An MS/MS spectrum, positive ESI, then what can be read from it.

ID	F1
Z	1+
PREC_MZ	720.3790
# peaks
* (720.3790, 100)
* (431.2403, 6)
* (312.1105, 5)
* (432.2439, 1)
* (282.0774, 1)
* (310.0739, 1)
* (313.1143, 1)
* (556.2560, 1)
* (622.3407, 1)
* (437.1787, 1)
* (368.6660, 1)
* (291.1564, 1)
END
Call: Peaks explained: 312.1105 C13H11FN9+, 310.0739 C15H9FN5O2+. The ion is best explained as C40H47FN9O3+. It comes off at 2.6 min.

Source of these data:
Sample origin: Moorena bouillonii
MS platform: impact HD
Sample metadata: extract: dichloromethane-methanol (2:1); setting: Guam; latitude and longitude as deposited: 13.32 N, 144.65 E; material: cyanobacterial biomass; shrimp association: shrimp
Project: Moorena bouillonii extracts
MassIVE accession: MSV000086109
